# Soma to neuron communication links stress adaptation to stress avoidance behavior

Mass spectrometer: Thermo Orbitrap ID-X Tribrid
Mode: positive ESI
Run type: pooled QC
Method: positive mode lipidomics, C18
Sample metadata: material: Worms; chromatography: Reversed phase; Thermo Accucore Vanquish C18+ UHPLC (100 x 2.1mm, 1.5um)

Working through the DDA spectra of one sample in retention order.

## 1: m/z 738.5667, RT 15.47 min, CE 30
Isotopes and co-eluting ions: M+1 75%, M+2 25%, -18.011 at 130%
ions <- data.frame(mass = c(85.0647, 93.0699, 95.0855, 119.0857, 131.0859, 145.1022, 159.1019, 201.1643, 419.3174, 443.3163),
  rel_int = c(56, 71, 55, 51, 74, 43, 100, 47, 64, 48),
  ann = c("C5H9O+", "C7H9+", "C7H11+", "C9H11+", "C10H11+", NA, "C8H15O3+", "C15H21+", "C29H41NO+•", NA))
Annotation: Composition C46H76NO6+; not identified further. Class: Glycerolipids.

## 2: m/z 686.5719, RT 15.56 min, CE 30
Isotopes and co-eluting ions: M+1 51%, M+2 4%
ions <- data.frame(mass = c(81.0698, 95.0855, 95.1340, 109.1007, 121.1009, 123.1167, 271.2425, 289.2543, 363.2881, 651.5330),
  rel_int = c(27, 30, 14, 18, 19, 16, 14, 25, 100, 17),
  ann = c("C6H9+", "C7H11+", NA, "C8H13+", "C9H13+", "C9H15+", "C20H31+", NA, "C23H39O3+", "C43H71O4+"))
Annotation: Head-group and chain ions give diacylglycerol: DG 20:3_20:3, C43H72O5, [M+NH4]+.

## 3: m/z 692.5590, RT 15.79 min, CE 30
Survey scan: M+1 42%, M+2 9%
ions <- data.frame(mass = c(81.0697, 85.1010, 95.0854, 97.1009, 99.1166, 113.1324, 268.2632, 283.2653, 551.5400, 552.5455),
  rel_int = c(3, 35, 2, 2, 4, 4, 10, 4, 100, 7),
  ann = c(NA, "C6H13+", NA, NA, "C7H15+", "C8H17+", "C17H34NO+", NA, "C36H71O3+", NA))
Annotation: Ion C38H79NO7P+, likely [M+H]+ of C38H78NO7P; structure open. Class: Glycerophospholipids.

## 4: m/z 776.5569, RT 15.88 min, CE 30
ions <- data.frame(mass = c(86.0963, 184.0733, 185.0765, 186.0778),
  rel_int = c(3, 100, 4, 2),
  ann = c(NA, "C5H15NO4P+", NA, NA))
Annotation: Ion C45H79NO7P+, likely [M+H]+ of C45H78NO7P; structure open.

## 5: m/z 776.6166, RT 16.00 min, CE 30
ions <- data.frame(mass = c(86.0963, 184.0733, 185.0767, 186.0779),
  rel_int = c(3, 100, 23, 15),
  ann = c(NA, "C5H15NO4P+", NA, NA))
Annotation: Ion C43H87NO8P+, likely [M+H]+ of C43H86NO8P; structure open. Class: Glycerophospholipids.

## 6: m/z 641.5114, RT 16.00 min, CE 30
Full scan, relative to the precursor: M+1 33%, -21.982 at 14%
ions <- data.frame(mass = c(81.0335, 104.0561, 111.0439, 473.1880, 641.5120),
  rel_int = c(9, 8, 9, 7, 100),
  ann = c("C5H5O+", NA, "C6H7O2+", NA, "precursor"))
Annotation: Best ion formula, uncertain: C39H70NaO5+.

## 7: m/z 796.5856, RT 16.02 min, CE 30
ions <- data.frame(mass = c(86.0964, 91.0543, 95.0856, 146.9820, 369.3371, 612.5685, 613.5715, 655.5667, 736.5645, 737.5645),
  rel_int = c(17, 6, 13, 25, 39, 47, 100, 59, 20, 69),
  ann = c("C5H12N+", "C7H7+", "C7H11+", NA, NA, NA, NA, "C43H75O4+", "C43H79NO6P+", NA))
Annotation: Ion C45H83NO8P+, likely [M+H]+ of C45H82NO8P; structure open. Class: Glycerophospholipids.

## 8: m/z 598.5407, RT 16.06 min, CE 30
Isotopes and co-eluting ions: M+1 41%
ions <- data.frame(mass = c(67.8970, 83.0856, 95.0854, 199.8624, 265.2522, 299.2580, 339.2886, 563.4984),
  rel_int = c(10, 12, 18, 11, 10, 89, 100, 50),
  ann = c(NA, "C6H11+", "C7H11+", NA, "C18H33O+", "C18H35O3+", "C21H39O3+", NA))
Annotation: Best ion formula, uncertain: C36H72NO5+.

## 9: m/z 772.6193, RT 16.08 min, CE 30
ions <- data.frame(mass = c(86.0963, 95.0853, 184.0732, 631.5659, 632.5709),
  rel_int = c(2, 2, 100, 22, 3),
  ann = c(NA, NA, "C5H15NO4P+", "C41H75O4+", NA))
Annotation: [M+H]+ of PC O-36:2, C44H86NO7P.

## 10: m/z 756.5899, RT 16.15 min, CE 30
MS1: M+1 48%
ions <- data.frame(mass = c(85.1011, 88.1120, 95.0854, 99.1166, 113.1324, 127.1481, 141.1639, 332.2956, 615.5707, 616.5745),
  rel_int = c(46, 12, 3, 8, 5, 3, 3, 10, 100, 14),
  ann = c("C6H13+", "C5H14N+", NA, "C7H15+", "C8H17+", NA, NA, NA, "C41H75O3+", NA))
Annotation: Ion C43H83NO7P+, likely [M+H]+ of C43H82NO7P; structure open. Class: Glycerophospholipids.

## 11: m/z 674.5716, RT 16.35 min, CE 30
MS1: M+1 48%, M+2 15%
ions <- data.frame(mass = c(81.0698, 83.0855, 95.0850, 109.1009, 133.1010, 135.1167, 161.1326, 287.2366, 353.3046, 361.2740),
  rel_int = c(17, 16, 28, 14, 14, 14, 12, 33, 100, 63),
  ann = c("C6H9+", "C6H11+", "C7H11+", "C8H13+", "C10H13+", "C10H15+", "C12H17+", "C20H31O+", "C22H41O3+", "C23H37O3+"))
Annotation: Best ion formula, uncertain: C42H76NO5+.

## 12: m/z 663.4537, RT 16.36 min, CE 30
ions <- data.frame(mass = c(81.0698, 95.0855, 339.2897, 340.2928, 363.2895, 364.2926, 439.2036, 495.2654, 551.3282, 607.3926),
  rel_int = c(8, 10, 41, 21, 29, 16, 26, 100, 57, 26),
  ann = c("C6H9+", "C7H11+", NA, NA, NA, NA, "C26H32O4P+", "C30H40O4P+", "C34H48O4P+", NA))
Annotation: Ion C42H64O4P+, likely [M+H]+ of C42H63O4P; structure open.
Candidates for C42H63O4P [M+H]+, with the chance of each: 0.28 Tris(2,4-di-tert-butylphenyl)phosphate, CC(C)(C)c1ccc(OP(=O)(Oc2ccc(C(C)(C)C)cc2C(C)(C)C)Oc2ccc(C(C)(C)C)cc2C(C)(C)C)c(C(C)(C)C)c1; 0.04 tris(3,5-ditert-butylphenyl) phosphate, CC(C)(C)c1cc(OP(=O)(Oc2cc(C(C)(C)C)cc(C(C)(C)C)c2)Oc2cc(C(C)(C)C)cc(C(C)(C)C)c2)cc(C(C)(C)C)c1; 0.03 tris(2,5-ditert-butylphenyl) phosphate, CC(C)(C)c1ccc(C(C)(C)C)c(OP(=O)(Oc2cc(C(C)(C)C)ccc2C(C)(C)C)Oc2cc(C(C)(C)C)ccc2C(C)(C)C)c1; 0.65 not listed

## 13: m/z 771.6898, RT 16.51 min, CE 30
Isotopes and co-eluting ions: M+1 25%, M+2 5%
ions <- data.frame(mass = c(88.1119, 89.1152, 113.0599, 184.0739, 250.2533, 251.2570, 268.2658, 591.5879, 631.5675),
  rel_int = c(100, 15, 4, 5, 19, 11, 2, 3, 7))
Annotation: No annotation.

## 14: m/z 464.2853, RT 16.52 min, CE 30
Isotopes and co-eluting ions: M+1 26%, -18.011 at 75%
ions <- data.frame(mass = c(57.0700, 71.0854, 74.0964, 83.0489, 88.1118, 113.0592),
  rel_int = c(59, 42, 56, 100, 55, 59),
  ann = c("C4H9+", "C5H11+", "C4H12N+", "C5H7O+", "C5H14N+", "C6H9O2+"))
Annotation: Best ion formula, uncertain: C22H42NO9+. This ion alone may not settle the call.

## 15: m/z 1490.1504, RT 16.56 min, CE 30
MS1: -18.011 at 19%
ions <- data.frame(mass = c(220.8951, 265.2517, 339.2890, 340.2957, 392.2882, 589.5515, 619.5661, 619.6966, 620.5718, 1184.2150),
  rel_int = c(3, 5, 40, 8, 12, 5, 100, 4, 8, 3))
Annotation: No confident match or formula.

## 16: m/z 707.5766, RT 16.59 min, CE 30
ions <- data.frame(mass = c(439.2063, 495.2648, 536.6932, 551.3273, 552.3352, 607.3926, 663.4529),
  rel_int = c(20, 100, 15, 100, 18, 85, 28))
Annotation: No confident match or formula.

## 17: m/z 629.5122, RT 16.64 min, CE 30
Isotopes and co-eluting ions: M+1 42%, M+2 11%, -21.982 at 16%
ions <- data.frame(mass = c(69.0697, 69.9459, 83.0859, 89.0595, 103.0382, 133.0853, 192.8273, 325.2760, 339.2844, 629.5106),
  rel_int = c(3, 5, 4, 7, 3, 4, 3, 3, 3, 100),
  ann = c("C5H9+", NA, "C6H11+", NA, "C4H7O3+", NA, NA, NA, NA, "precursor"))
Annotation: Best ion formula, uncertain: C38H70NaO5+.

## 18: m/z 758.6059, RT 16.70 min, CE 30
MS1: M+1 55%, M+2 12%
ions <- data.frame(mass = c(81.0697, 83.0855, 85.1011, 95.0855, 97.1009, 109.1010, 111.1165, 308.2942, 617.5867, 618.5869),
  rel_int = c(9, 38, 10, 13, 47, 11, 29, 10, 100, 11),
  ann = c("C6H9+", "C6H11+", "C6H13+", "C7H11+", "C7H13+", "C8H13+", "C8H15+", "C20H38NO+", "C41H77O3+", NA))
Annotation: [M+H]+ of PE O-38:2, C43H84NO7P.

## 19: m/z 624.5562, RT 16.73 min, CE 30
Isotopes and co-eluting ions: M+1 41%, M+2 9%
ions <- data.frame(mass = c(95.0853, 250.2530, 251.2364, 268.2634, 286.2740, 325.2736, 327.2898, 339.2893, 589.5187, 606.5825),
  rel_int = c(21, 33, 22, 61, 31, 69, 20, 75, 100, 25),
  ann = c("C7H11+", "C17H32N+", "C17H31O+", "C17H34NO+", "C17H36NO2+", "C20H37O3+", "C20H39O3+", "C21H39O3+", "C38H69O4+", NA))
Annotation: Composition C38H74NO5+; not identified further. Class: Glycerolipids.

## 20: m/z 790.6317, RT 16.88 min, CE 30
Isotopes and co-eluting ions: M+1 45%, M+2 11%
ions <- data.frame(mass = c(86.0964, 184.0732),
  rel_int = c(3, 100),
  ann = c(NA, "C5H15NO4P+"))
Annotation: [M+H]+ of PC 36:0, C44H88NO8P (rule-based lipid annotation). Only the total of carbons and double bonds is known.

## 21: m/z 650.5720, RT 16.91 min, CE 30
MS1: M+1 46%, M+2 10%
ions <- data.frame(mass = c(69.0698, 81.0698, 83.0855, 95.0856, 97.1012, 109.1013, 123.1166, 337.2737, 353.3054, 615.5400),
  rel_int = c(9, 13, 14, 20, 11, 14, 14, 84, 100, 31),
  ann = c("C5H9+", "C6H9+", "C6H11+", "C7H11+", "C7H13+", "C8H13+", "C9H15+", "C21H37O3+", "C22H41O3+", NA))
Annotation: Ion C40H76NO5+, likely [M+NH4]+ of C40H72O5; structure open. Class: Glycerolipids.

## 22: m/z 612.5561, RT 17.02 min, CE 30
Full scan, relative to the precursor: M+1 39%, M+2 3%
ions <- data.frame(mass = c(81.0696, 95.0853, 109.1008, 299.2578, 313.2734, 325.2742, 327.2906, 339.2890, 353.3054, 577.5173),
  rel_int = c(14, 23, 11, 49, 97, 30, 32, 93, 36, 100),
  ann = c("C6H9+", "C7H11+", "C8H13+", "C18H35O3+", "C19H37O3+", NA, "C23H37N+•", "C21H39O3+", "C22H41O3+", "C37H69O4+"))
Annotation: Composition C37H74NO5+; not identified further. Class: Glycerolipids.

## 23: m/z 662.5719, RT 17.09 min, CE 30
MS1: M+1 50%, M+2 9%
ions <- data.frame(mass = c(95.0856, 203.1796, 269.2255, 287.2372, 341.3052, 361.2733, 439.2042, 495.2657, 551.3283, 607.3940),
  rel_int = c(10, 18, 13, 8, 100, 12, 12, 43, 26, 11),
  ann = c("C7H11+", "C15H23+", "C20H29+", "C20H31O+", "C21H41O3+", "C23H37O3+", NA, NA, NA, NA))
Annotation: Best ion formula, uncertain: C41H76NO5+.

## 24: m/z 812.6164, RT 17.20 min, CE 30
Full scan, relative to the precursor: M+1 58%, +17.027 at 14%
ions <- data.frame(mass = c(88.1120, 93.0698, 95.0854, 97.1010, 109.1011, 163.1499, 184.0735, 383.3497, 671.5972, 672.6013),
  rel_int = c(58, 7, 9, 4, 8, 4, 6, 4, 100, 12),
  ann = c("C5H14N+", "C7H9+", "C7H11+", NA, "C8H13+", NA, "C5H15NO4P+", NA, "C44H79O4+", NA))
Annotation: Composition C46H87NO8P+; not identified further.

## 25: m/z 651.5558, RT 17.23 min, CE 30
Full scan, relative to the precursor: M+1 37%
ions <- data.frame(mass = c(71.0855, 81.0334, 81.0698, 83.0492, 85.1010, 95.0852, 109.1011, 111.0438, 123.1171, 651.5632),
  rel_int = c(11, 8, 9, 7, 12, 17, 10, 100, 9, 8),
  ann = c("C5H11+", "C5H5O+", "C6H9+", "C5H7O+", "C6H13+", "C7H11+", "C8H13+", "C6H7O2+", "C9H15+", NA))
Annotation: Composition C40H75O6+; not identified further.

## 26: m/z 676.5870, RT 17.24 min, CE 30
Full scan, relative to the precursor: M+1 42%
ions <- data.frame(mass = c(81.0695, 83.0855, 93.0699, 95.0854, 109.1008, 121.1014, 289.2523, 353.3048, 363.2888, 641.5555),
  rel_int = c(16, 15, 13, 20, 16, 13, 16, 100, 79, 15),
  ann = c("C6H9+", "C6H11+", "C7H9+", "C7H11+", "C8H13+", "C9H13+", "C20H33O+", "C22H41O3+", "C23H39O3+", NA))
Annotation: Ion C42H78NO5+, likely [M+NH4]+ of C42H74O5; structure open.

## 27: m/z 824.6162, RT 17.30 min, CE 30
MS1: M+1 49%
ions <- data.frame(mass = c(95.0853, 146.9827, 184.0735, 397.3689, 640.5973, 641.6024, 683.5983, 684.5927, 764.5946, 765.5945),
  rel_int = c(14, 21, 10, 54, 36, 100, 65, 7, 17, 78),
  ann = c("C7H11+", NA, "C5H15NO4P+", "C28H47N+•", NA, NA, NA, "C44H78NO4+", "C45H83NO6P+", NA))
Annotation: Composition C47H87NO8P+; not identified further. Class: Glycerophospholipids.

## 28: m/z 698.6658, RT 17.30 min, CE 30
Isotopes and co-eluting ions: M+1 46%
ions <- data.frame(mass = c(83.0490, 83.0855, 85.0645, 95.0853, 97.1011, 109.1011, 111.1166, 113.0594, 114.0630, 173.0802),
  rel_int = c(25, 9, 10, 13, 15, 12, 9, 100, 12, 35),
  ann = c("C5H7O+", "C6H11+", "C5H9O+", "C7H11+", "C7H13+", "C8H13+", "C8H15+", "C6H9O2+", NA, "C8H13O4+"))
Annotation: Ion C43H88NO5+, likely [M+NH4]+ of C43H84O5; structure open. Class: Organooxygen compounds.

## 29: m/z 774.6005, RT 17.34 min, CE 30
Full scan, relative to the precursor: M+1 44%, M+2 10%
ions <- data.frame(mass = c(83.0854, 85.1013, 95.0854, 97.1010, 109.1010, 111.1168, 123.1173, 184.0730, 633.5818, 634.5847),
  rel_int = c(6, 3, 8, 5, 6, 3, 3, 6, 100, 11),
  ann = c("C6H11+", NA, "C7H11+", "C7H13+", "C8H13+", NA, NA, "C5H15NO4P+", "C41H77O4+", NA))
Annotation: Composition C43H85NO8P+; not identified further.

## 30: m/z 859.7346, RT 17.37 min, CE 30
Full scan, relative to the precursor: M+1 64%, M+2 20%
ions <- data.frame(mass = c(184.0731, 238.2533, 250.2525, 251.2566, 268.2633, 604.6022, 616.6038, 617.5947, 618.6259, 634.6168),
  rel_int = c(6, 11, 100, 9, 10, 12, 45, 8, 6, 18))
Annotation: Unassigned.

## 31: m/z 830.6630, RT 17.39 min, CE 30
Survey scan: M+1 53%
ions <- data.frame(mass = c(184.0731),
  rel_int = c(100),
  ann = c("C5H15NO4P+"))
Annotation: [M+H]+ of PC 39:1, C47H92NO8P.

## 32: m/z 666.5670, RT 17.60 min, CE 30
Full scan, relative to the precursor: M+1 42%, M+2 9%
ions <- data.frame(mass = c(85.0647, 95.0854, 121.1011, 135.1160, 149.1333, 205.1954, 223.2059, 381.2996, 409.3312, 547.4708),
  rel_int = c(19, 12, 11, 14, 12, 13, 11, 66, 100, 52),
  ann = c("C5H9O+", "C7H11+", "C9H13+", "C10H15+", NA, "C15H25+", "C15H27O+", "C23H41O4+", "C25H45O4+", "C35H63O4+"))
Annotation: Composition C40H76NO6+; not identified further. Class: Glycerolipids.

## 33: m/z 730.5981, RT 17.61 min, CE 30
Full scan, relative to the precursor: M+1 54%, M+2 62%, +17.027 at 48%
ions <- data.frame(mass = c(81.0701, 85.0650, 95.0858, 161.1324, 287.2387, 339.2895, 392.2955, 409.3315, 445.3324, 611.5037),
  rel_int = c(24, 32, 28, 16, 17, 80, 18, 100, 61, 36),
  ann = c("C6H9+", "C5H9O+", "C7H11+", "C12H17+", NA, "C21H39O3+", NA, "C25H45O4+", NA, "C40H67O4+"))
Annotation: Best ion formula, uncertain: C45H80NO6+.

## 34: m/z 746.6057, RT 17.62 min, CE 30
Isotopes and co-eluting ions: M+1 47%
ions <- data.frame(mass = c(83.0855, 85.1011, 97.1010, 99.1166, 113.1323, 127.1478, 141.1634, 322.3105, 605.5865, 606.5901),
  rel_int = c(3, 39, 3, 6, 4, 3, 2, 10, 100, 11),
  ann = c(NA, "C6H13+", NA, "C7H15+", "C8H17+", NA, NA, "C21H40NO+", "C40H77O3+", NA))
Annotation: Ion C42H85NO7P+, likely [M+H]+ of C42H84NO7P; structure open. Class: Glycerophospholipids.

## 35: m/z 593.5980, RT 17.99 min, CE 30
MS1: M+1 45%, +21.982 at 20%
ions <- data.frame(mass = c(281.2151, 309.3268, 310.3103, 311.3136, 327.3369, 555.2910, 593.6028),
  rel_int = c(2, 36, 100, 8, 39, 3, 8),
  ann = c(NA, "C20H41N2+", "C20H40NO+", NA, "C20H43N2O+", NA, "precursor"))
Annotation: Composition C38H77N2O2+; not identified further. Class: Fatty Acyls.

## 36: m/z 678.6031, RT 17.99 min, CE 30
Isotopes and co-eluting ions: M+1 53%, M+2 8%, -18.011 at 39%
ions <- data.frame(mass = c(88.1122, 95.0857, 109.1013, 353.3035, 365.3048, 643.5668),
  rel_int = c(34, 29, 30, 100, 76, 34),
  ann = c(NA, "C7H11+", "C8H13+", "C22H41O3+", "C23H41O3+", "C42H75O4+"))
Annotation: Composition C42H80NO5+; not identified further. Class: Glycerolipids.

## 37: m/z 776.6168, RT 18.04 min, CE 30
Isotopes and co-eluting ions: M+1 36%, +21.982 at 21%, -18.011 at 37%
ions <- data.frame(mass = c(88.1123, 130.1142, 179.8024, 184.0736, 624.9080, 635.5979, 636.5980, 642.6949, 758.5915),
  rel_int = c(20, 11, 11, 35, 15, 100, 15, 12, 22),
  ann = c("C5H14N+", NA, NA, "C5H15NO4P+", NA, "C41H79O4+", NA, NA, NA))
Annotation: Composition C43H87NO8P+; not identified further. Class: Glycerophospholipids.

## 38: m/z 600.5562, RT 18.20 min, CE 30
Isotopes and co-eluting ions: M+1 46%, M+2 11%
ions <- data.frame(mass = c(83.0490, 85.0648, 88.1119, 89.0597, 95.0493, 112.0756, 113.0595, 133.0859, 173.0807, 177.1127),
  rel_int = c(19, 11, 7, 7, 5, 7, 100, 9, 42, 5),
  ann = c("C5H7O+", "C5H9O+", NA, NA, "C6H7O+", NA, "C6H9O2+", NA, "C8H13O4+", NA))
Annotation: Best ion formula, uncertain: C36H74NO5+.
